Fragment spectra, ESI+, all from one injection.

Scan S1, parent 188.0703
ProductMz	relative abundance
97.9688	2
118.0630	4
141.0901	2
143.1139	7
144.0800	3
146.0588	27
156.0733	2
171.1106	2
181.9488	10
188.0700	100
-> Ion formula C11H10NO2+; adduct and structure open. Observed at 0.8 min.
Annotated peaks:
- m/z 188.0700 precursor
- m/z 146.0588 C9H8NO+ (C2H2O lost)
- m/z 144.0800 C10H10N+ (CO2 lost)

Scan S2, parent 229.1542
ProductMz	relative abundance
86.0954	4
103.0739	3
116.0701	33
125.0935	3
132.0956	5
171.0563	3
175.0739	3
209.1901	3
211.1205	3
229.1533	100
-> Likely formula C11H20N2O3 ([M+H]+, ion C11H21N2O3+). Likely class: Carboxylic acids and derivatives. Observed at 1.8 min.
Annotated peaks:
- m/z 229.1533 precursor
- m/z 116.0701 C5H10NO2+
- m/z 86.0954 C5H12N+
Candidates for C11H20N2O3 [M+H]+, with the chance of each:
- 6% H-Ile-Pro-OH, CCC(C)C(N)C(=O)N1CCCC1C(=O)O
- 4% Leucylproline, CC(C)CC(N)C(=O)N1CCCC1C(=O)O
- 90% none of these

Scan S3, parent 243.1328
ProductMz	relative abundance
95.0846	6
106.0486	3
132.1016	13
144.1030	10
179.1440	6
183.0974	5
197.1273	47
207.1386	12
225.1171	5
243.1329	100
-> Likely formula C11H18N2O4 ([M+H]+, ion C11H19N2O4+). Likely class: Carboxylic acids and derivatives. Observed at 2.3 min.
Annotated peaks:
- m/z 243.1329 precursor
- m/z 197.1273 C10H17N2O2+ (CH2O2 lost)
- m/z 132.1016 C6H14NO2+
- m/z 106.0486 C3H8NO3+
- m/z 95.0846 C7H11+
Candidates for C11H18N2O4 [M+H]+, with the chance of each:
- 30% Pyroglutamylleucine, CC(C)CC(NC(=O)C1CCC(=O)N1)C(=O)O
- 11% PyroglutamylIsoleucine, CCC(C)C(NC(=O)C1CCC(=O)N1)C(=O)O
- 59% none of these

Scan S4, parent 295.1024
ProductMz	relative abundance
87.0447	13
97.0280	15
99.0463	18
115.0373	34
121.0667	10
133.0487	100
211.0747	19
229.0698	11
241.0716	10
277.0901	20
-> Ion formula C11H19O9+; adduct and structure open. Observed at 2.5 min.
Annotated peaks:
- m/z 277.0901 C11H17O8+ (H2O lost)
- m/z 229.0698 C10H13O6+ (CH6O3 lost)
- m/z 133.0487 C5H9O4+
- m/z 97.0280 C5H5O2+
- m/z 87.0447 C4H7O2+

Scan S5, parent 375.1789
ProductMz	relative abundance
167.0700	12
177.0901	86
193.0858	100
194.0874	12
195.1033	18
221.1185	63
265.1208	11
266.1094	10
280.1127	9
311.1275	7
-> Likely formula C21H26O6 ([M+H]+, ion C21H27O6+). Observed at 3.1 min.
Annotated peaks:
- m/z 311.1275 C19H19O4+ (C2H8O2 lost)
- m/z 265.1208 C18H17O2+
- m/z 193.0858 C11H13O3+
- m/z 177.0901 C11H13O2+
- m/z 167.0700 C9H11O3+

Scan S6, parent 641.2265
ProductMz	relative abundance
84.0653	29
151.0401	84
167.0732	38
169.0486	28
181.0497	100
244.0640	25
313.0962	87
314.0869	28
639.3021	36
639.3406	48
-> Ion C34H36F3N2O5S+; neutral C34H35F3N2O5S, RDBE 17; structure open. Observed at 3.5 min.
Annotated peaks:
- m/z 314.0869 C11H18F2NO5S+
- m/z 167.0732 C6H15O3S+
- m/z 151.0401 C5H8FO4+

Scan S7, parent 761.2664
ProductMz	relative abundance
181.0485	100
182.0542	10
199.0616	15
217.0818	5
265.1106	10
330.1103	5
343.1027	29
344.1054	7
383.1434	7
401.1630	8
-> Likely formula C37H44O17 ([M+H]+, ion C37H45O17+). Likely class: Lignan glycosides. Observed at 3.6 min.
Annotated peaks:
- m/z 401.1630 C15H29O12+
- m/z 383.1434 C29H19O+
- m/z 343.1027 C15H19O9+
- m/z 181.0485 C9H9O4+
Candidates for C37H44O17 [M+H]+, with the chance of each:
- 21% COc1cc(C(=O)OCC2OC(Oc3c(OC)cc(C4OCC5C(c6cc(OC)c(O)c(OC)c6)OCC45)cc3OC)C(O)C(O)C2O)cc(OC)c1O (in silico)
- 79% none of these

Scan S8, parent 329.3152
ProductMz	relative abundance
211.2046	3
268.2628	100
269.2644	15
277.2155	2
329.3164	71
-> Likely formula C19H40N2O2 ([M+H]+, ion C19H41N2O2+). Observed at 5.3 min.
Annotated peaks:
- m/z 329.3164 precursor
- m/z 268.2628 C17H34NO+ (C2H7NO lost)
Candidates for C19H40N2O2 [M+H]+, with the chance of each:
- 46% N,N-dimethyl-3-(tetradecanoylamino)propan-1-amine oxide, CCCCCCCCCCCCCC(=O)NCCC[N+](C)(C)[O-]
- 54% none of these

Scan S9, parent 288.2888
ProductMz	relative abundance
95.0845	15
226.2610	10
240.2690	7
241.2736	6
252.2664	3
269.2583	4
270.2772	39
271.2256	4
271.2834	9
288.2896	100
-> Likely formula C17H37NO2 ([M+H]+, ion C17H38NO2+). Observed at 5.4 min.
Annotated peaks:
- m/z 288.2896 precursor
- m/z 270.2772 C17H36NO+ (H2O lost)
- m/z 240.2690 C16H34N+ (CH4O2 lost)
- m/z 95.0845 C7H11+

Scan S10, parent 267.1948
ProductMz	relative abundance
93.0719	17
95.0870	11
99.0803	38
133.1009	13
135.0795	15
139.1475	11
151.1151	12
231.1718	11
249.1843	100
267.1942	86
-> Ion formula C16H27O3+; adduct and structure open. Observed at 5.5 min.
Annotated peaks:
- m/z 267.1942 precursor
- m/z 249.1843 C16H25O2+ (H2O lost)
- m/z 139.1475 C10H19+
- m/z 135.0795 C9H11O+
- m/z 133.1009 C10H13+
- m/z 99.0803 C6H11O+

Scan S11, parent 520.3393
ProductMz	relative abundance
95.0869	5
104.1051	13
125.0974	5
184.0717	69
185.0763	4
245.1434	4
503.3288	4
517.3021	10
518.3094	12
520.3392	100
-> Ion formula C26H51NO7P+; adduct and structure open. Likely class: Glycerophospholipids. Observed at 5.7 min.
Annotated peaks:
- m/z 520.3392 precursor
- m/z 184.0717 C9H12O4+•

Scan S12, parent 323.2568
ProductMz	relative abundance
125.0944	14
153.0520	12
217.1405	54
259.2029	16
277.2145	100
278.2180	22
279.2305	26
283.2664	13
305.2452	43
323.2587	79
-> Ion formula C20H35O3+; adduct and structure open. Observed at 6.5 min.
Annotated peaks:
- m/z 323.2587 precursor
- m/z 305.2452 C20H33O2+ (H2O lost)
- m/z 279.2305 C18H31O2+ (C2H4O lost)
- m/z 277.2145 C18H29O2+ (C2H6O lost)

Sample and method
Source: Homo sapiens
Mass spectrometer: maXis
Preparation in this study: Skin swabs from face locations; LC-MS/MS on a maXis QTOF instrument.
Run details: treatment: Colgate facial cleanser; material: facial skin swab; time: day 1, 8 hours after first use
Dataset: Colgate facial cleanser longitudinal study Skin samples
